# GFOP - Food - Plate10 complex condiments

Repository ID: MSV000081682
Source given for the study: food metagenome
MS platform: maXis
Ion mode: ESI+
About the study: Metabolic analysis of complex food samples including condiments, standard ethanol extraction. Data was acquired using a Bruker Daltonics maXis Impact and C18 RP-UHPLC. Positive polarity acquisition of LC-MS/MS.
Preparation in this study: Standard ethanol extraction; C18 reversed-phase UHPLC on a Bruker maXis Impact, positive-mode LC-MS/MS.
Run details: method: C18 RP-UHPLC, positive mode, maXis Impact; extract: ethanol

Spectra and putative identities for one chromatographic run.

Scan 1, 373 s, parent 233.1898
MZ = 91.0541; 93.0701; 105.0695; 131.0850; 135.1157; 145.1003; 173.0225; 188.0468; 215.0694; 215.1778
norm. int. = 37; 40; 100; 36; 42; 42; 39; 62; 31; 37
Composition C16H25O+; not identified further. Confidence 0.99.
Peaks:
145.1003 C11H13+ (loss of C5H12O)
135.1157 C10H15+ (loss of C6H10O)
131.0850 C10H11+
105.0695 C8H9+
93.0701 C7H9+
91.0541 C7H7+

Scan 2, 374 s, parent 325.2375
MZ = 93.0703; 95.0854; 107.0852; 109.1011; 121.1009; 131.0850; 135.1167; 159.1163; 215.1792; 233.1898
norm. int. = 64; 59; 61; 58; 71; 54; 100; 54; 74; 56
Composition C19H33O4+; not identified further. Confidence 1.00.
Peaks:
233.1898 C16H25O+ (loss of C3H8O3)
215.1792 C16H23+
159.1163 C12H15+
135.1167 C10H15+
131.0850 C10H11+
121.1009 C9H13+
109.1011 C8H13+
107.0852 C8H11+
95.0854 C7H11+
93.0703 C7H9+

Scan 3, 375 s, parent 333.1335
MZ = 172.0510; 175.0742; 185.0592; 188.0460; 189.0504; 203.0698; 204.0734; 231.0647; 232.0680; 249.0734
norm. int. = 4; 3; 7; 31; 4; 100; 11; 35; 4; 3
C18H21O6+; most likely C18H20O6 as [M+H]+. No structure assigned. Confidence 0.97.
Peaks:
231.0647 C13H11O4+
203.0698 C12H11O3+
188.0460 C11H8O3+•
185.0592 C12H9O2+

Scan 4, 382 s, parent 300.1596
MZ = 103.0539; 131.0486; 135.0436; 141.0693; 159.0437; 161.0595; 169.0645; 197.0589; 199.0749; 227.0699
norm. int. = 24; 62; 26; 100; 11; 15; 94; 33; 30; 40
Composition C18H22NO3+; not identified further. Class: Benzodioxoles. Confidence 1.00.
Peaks:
227.0699 C14H11O3+ (loss of C4H11N)
199.0749 C13H11O2+
197.0589 C13H9O2+
169.0645 C12H9O+
161.0595 C10H9O2+
159.0437 C10H7O2+
141.0693 C11H9+
135.0436 C8H7O2+
131.0486 C9H7O+
103.0539 C8H7+

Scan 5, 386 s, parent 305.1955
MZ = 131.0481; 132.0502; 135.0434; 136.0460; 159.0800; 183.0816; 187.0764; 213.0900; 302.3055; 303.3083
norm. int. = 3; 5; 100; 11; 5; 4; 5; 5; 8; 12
Not annotated.

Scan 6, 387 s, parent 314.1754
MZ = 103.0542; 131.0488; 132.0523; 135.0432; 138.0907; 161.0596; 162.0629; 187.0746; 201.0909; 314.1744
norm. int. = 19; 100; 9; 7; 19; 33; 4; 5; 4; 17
Composition C19H24NO3+; not identified further. Class: Benzodioxoles. Confidence 1.00.
Peaks:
314.1744 C19H24NO3+ (precursor)
201.0909 C13H13O2+
187.0746 C12H11O2+
161.0596 C10H9O2+
138.0907 C8H12NO+
135.0432 C8H7O2+
131.0488 C9H7O+
103.0542 C8H7+

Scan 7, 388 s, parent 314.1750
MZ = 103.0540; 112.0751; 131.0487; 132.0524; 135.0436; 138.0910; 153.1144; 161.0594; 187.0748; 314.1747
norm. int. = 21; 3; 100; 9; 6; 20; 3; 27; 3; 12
Composition C19H24NO3+; not identified further. Class: Benzodioxoles. Confidence 1.00.
Peaks:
314.1747 C19H24NO3+ (precursor)
161.0594 C10H9O2+
138.0910 C8H12NO+
135.0436 C8H7O2+
131.0487 C9H7O+
103.0540 C8H7+

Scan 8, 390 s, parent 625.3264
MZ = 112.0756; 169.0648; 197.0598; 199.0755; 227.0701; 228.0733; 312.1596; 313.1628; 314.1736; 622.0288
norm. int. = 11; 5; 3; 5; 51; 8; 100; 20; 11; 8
Not annotated.

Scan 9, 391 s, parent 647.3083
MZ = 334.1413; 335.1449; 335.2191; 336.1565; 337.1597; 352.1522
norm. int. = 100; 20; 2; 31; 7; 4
No confident match or formula.

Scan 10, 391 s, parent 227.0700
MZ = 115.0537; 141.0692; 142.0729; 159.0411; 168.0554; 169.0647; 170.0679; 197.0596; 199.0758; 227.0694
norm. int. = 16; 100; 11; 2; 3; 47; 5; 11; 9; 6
Composition C14H11O3+; not identified further. Confidence 0.99.
Peaks:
227.0694 C14H11O3+ (precursor)
199.0758 C13H11O2+ (loss of CO)
197.0596 C13H9O2+ (loss of CH2O)
169.0647 C12H9O+ (loss of C2H2O2)
141.0692 C11H9+ (loss of C3H2O3)
115.0537 C9H7+

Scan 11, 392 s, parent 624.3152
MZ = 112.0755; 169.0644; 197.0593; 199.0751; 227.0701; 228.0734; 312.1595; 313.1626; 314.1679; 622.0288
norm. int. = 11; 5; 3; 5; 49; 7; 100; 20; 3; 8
Unknown.

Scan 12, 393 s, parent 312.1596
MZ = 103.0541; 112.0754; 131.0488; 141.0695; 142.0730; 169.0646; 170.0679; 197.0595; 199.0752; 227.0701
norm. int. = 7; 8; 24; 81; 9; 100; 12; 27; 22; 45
Composition C19H22NO3+; not identified further. Class: Benzodioxoles. Confidence 1.00.
Peaks:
227.0701 C14H11O3+ (loss of C5H11N)
199.0752 C13H11O2+
197.0595 C13H9O2+
169.0646 C12H9O+
141.0695 C11H9+
131.0488 C9H7O+
112.0754 C6H10NO+
103.0541 C8H7+

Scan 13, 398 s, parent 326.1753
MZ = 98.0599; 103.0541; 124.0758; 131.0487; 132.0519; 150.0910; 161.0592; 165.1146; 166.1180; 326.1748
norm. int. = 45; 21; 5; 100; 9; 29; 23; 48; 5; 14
Composition C20H24NO3+; not identified further. Class: Benzodioxoles. Confidence 1.00.
Peaks:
326.1748 C20H24NO3+ (precursor)
165.1146 C10H15NO+•
161.0592 C10H9O2+
150.0910 C9H12NO+
131.0487 C9H7O+
124.0758 C7H10NO+
103.0541 C8H7+
98.0599 C5H8NO+

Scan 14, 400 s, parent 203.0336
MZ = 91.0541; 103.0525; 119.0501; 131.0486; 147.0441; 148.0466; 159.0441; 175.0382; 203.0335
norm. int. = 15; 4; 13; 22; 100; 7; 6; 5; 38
Composition C11H7O4+; not identified further. Class: Coumarins and derivatives. Confidence 1.00.
Peaks:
203.0335 C11H7O4+ (precursor)
175.0382 C10H7O3+ (loss of CO)
159.0441 C10H7O2+ (loss of CO2)
147.0441 C9H7O2+ (loss of C2O2)
131.0486 C9H7O+ (loss of C2O3)

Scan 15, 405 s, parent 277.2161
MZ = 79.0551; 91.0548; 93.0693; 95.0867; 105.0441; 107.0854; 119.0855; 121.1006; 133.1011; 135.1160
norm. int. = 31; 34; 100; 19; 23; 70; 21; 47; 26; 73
Composition C18H29O2+; not identified further. Confidence 1.00.
Peaks:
135.1160 C10H15+
133.1011 C10H13+
121.1006 C9H13+
119.0855 C9H11+
107.0854 C8H11+
93.0693 C7H9+
91.0548 C7H7+

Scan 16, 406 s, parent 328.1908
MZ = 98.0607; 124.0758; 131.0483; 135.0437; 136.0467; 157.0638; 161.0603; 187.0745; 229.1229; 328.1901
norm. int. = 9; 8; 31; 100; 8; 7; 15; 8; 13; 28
Composition C20H26NO3+; not identified further. Class: Benzodioxoles. Confidence 1.00.
Peaks:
328.1901 C20H26NO3+ (precursor)
187.0745 C12H11O2+
157.0638 C11H9O+
135.0437 C8H7O2+
131.0483 C9H7O+
124.0758 C7H10NO+
98.0607 C5H8NO+

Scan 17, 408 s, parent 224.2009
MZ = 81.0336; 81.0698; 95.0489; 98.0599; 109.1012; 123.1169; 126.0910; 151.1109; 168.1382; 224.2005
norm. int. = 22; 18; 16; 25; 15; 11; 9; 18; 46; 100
[M+H]+ of FA 10:2 amide of isobutylamine, C14H25NO. Confidence 0.91.
Peaks:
224.2005 C14H26NO+ (precursor)
168.1382 C10H18NO+ (loss of C4H8)
151.1109 C10H15O+ (loss of C4H11N)
126.0910 C7H12NO+ (loss of C7H14)
123.1169 C9H15+
109.1012 C8H13+
98.0599 C5H8NO+
95.0489 C6H7O+
81.0698 C6H9+
81.0336 C5H5O+

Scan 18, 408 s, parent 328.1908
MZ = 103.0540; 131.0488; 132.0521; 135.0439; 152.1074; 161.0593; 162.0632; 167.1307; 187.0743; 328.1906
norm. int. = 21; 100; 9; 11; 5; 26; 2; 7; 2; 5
Composition C20H26NO3+; not identified further. Class: Benzodioxoles. Confidence 1.00.
Peaks:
328.1906 C20H26NO3+ (precursor)
161.0593 C10H9O2+
152.1074 C9H14NO+
135.0439 C8H7O2+
131.0488 C9H7O+
103.0540 C8H7+

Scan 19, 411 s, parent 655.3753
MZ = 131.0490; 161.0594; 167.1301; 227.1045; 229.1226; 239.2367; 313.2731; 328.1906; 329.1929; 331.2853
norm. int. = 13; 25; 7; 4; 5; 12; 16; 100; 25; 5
Composition C40H51N2O6+; not identified further. Class: Benzodioxoles. Confidence 0.95.
Peaks:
328.1906 C20H26NO3+
313.2731 C19H37O3+
239.2367 C16H31O+
229.1226 C15H17O2+
161.0594 C10H9O2+
131.0490 C9H7O+

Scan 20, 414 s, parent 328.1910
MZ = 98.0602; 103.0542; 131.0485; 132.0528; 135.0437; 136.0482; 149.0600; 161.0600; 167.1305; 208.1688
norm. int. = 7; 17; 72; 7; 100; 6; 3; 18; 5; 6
Composition C20H26NO3+; not identified further. Class: Benzodioxoles. Confidence 1.00.
Peaks:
208.1688 C13H22NO+
161.0600 C10H9O2+
135.0437 C8H7O2+
131.0485 C9H7O+
103.0542 C8H7+
98.0602 C5H8NO+

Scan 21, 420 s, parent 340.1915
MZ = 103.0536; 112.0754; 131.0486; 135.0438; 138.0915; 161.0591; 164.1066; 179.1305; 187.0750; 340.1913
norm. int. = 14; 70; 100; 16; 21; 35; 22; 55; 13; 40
Composition C21H26NO3+; not identified further. Class: Benzodioxoles. Confidence 0.99.
Peaks:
340.1913 C21H26NO3+ (precursor)
187.0750 C12H11O2+
179.1305 C11H17NO+•
164.1066 C10H14NO+
161.0591 C10H9O2+
138.0915 C8H12NO+
135.0438 C8H7O2+
131.0486 C9H7O+
112.0754 C6H10NO+
103.0536 C8H7+

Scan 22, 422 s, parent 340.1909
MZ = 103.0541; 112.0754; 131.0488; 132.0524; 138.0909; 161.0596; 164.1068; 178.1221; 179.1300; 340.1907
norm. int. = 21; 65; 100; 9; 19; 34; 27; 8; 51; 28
Composition C21H26NO3+; not identified further. Class: Benzodioxoles. Confidence 0.99.
Peaks:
340.1907 C21H26NO3+ (precursor)
179.1300 C11H17NO+•
178.1221 C11H16NO+
164.1068 C10H14NO+
161.0596 C10H9O2+
138.0909 C8H12NO+
131.0488 C9H7O+
112.0754 C6H10NO+
103.0541 C8H7+

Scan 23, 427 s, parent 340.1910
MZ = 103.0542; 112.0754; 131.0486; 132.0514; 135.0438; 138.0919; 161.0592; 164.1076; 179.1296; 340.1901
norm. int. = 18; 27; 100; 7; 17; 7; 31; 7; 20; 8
Composition C21H26NO3+; not identified further. Class: Benzodioxoles. Confidence 0.99.
Peaks:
340.1901 C21H26NO3+ (precursor)
179.1296 C11H17NO+•
164.1076 C10H14NO+
161.0592 C10H9O2+
138.0919 C8H12NO+
135.0438 C8H7O2+
131.0486 C9H7O+
112.0754 C6H10NO+
103.0542 C8H7+

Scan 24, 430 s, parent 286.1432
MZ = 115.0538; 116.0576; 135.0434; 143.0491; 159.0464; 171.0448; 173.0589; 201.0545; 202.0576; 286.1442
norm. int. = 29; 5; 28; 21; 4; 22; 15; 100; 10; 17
[M+H]+, C17H19NO3, O=C(C=CC=Cc1ccc2c(c1)OCO2)N1CCCCC1, Piperine [level 2] No standard was run, so an isomer is possible. Class: Alkaloids and derivatives.
Peaks:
286.1442 C17H20NO3+ (precursor)
201.0545 C12H9O3+ from *C(=O)C=CC=Cc1ccc2c(c1)OCO2
173.0589 C11H9O2+ from *C=CC=Cc1ccc2c(c1)OCO2
143.0491 C10H7O+
135.0434 C8H7O2+
115.0538 C9H7+

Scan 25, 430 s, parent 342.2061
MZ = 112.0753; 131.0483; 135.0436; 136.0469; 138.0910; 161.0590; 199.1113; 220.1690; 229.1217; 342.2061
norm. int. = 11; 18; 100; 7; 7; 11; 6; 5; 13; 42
Level 2: Pipernonaline | C21H27NO3 | [M+H]+ | O=C(C=CCCCCC=Cc1ccc2c(c1)OCO2)N1CCCCC1. (Organoheterocyclic compounds / Benzodioxoles).
Peaks:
342.2061 C21H28NO3+ (precursor)
229.1217 C15H17O2+ from *C=CCCCCC=Cc1ccc2c(c1)OCO2
220.1690 C14H22NO+ from *C=CCCCCC=CC(=O)N1CCCCC1
199.1113 C14H15O+
161.0590 C10H9O2+ from *CC=Cc1ccc2c(c1)OCO2
138.0910 C8H12NO+ from *C=CC(=O)N1CCCCC1
135.0436 C8H7O2+
131.0483 C9H7O+
112.0753 C6H10NO+ from *C(=O)N1CCCCC1

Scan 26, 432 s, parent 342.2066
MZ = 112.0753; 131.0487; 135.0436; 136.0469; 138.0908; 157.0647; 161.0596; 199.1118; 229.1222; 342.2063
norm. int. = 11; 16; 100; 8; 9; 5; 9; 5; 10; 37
C21H27NO3, seen as [M+H]+. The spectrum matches Pipernonaline, O=C(C=CCCCCC=Cc1ccc2c(c1)OCO2)N1CCCCC1 (MSI level 2). Compound class: Benzodioxoles.
Peaks:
342.2063 C21H28NO3+ (precursor)
229.1222 C15H17O2+ from *C=CCCCCC=Cc1ccc2c(c1)OCO2
199.1118 C14H15O+
161.0596 C10H9O2+ from *CC=Cc1ccc2c(c1)OCO2
157.0647 C11H9O+
138.0908 C8H12NO+ from *C=CC(=O)N1CCCCC1
135.0436 C8H7O2+
131.0487 C9H7O+
112.0753 C6H10NO+ from *C(=O)N1CCCCC1

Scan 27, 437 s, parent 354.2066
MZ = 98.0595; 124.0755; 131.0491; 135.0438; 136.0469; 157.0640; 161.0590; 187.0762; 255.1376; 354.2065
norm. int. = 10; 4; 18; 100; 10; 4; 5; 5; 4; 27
Composition C22H28NO3+; not identified further. Class: Benzodioxoles. Confidence 1.00.
Peaks:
354.2065 C22H28NO3+ (precursor)
255.1376 C17H19O2+ (loss of C5H9NO)
161.0590 C10H9O2+
135.0438 C8H7O2+
131.0491 C9H7O+
124.0755 C7H10NO+
98.0595 C5H8NO+

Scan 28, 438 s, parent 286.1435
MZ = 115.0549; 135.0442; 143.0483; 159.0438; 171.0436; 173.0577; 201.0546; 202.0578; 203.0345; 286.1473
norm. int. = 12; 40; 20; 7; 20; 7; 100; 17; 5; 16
Neutral formula C17H19NO3 ([M+H]+); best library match Piperine, SMILES O1COc2ccc(C=CC=CC(=O)N3CCCCC3)cc21. (Alkaloids and derivatives).
Peaks:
201.0546 C12H9O3+ from *C(=O)C=CC=Cc1ccc2c(c1)OCO2
171.0436 C11H7O2+
159.0438 C10H7O2+
143.0483 C10H7O+
135.0442 C8H7O2+
115.0549 C9H7+

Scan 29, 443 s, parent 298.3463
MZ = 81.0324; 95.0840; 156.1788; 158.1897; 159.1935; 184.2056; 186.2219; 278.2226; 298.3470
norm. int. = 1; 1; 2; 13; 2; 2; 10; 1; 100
Composition C20H44N+; not identified further. Class: Organonitrogen compounds. Confidence 1.00.
Peaks:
298.3470 C20H44N+ (precursor)
186.2219 C12H28N+
184.2056 C12H26N+
158.1897 C10H24N+

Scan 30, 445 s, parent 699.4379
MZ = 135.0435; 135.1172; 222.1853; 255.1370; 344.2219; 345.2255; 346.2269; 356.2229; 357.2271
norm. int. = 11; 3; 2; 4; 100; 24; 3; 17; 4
Unassigned.

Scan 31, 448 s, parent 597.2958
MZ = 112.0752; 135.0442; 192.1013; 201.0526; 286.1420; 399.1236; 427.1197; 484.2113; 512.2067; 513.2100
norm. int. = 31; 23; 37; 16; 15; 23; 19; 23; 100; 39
C36H41N2O6+; most likely C36H40N2O6 as [M+H]+. No structure assigned. Class: Benzodioxoles. Confidence 0.97.
Peaks:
512.2067 C31H30NO6+ (loss of C5H11N)
484.2113 C30H30NO5+
192.1013 C11H14NO2+
135.0442 C8H7O2+
112.0752 C6H10NO+

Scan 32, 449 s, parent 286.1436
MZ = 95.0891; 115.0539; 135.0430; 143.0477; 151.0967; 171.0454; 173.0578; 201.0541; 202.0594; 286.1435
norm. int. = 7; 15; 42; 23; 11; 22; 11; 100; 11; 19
[M+H]+ of Piperine (C17H19NO3); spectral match. O=C(C=CC=Cc1ccc2c(c1)OCO2)N1CCCCC1. (Alkaloids and derivatives).
Peaks:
286.1435 C17H20NO3+ (precursor)
201.0541 C12H9O3+ from *C(=O)C=CC=Cc1ccc2c(c1)OCO2
135.0430 C8H7O2+
115.0539 C9H7+

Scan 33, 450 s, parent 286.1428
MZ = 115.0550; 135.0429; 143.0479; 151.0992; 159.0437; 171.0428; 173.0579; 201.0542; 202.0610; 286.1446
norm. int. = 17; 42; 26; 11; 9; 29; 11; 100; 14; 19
Piperine, C17H19NO3, [M+H]+, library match (level 2). SMILES O=C(C=CC=Cc1ccc2c(c1)OCO2)N1CCCCC1. Belongs to Alkaloids and derivatives.
Peaks:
286.1446 C17H20NO3+ (precursor)
201.0542 C12H9O3+ from *C(=O)C=CC=Cc1ccc2c(c1)OCO2
171.0428 C11H7O2+
159.0437 C10H7O2+
151.0992 C9H13NO+•
143.0479 C10H7O+
135.0429 C8H7O2+

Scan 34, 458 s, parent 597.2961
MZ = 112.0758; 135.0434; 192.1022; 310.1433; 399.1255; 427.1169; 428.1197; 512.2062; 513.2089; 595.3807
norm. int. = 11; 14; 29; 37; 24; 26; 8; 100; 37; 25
C36H41N2O6+; most likely C36H40N2O6 as [M+H]+. No structure assigned. Class: Benzodioxoles. Confidence 0.98.
Peaks:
512.2062 C31H30NO6+ (loss of C5H11N)
427.1169 C26H19O6+
310.1433 C19H20NO3+
192.1022 C11H14NO2+
135.0434 C8H7O2+
112.0758 C6H10NO+

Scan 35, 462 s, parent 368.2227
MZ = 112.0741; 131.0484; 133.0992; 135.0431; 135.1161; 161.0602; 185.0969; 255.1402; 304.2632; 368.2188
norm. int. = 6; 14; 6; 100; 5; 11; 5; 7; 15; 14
Composition C23H30NO3+; not identified further. Class: Benzodioxoles. Confidence 0.99.
Peaks:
368.2188 C23H30NO3+ (precursor)
161.0602 C10H9O2+
135.1161 C10H15+
135.0431 C8H7O2+
131.0484 C9H7O+

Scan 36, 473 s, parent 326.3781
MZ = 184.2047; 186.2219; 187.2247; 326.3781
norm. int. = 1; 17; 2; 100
Didecyl-dimethylammonium, CCCCCCCCCC[N+](C)(C)CCCCCCCCCC or a close isomer (C22H48N, [M]+). Class: Organonitrogen compounds. Confidence 0.96.
Possible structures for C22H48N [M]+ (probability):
0.96 Didecyl-dimethylammonium, CCCCCCCCCC[N+](C)(C)CCCCCCCCCC
0.04 something else
Peaks:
326.3781 C22H48N+ (precursor)
186.2219 C12H28N+
184.2047 C12H26N+

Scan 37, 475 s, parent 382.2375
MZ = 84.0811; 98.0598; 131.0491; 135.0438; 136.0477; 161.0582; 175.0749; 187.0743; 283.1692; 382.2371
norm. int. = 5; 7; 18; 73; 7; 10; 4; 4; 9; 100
Composition C24H32NO3+; not identified further. Class: Benzodioxoles. Confidence 1.00.
Peaks:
382.2371 C24H32NO3+ (precursor)
283.1692 C19H23O2+ (loss of C5H9NO)
187.0743 C12H11O2+
175.0749 C11H11O2+
135.0438 C8H7O2+
131.0491 C9H7O+
98.0598 C5H8NO+
84.0811 C5H10N+

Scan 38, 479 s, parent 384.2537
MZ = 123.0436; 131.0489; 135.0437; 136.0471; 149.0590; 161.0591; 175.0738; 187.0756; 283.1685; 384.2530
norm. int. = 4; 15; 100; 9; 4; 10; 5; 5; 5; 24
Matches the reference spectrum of guineensine. Formula C24H33NO3, ion [M+H]+, structure CC(C)CNC(=O)C=CC=CCCCCCCC=Cc1ccc2c(c1)OCO2. The spectrum does not place double bonds or branches. (Organoheterocyclic compounds / Benzodioxoles).
Peaks:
384.2530 C24H34NO3+ (precursor)
283.1685 C19H23O2+
187.0756 C12H11O2+
161.0591 C10H9O2+
149.0590 C9H9O2+
135.0437 C8H7O2+
131.0489 C9H7O+
123.0436 C7H7O2+
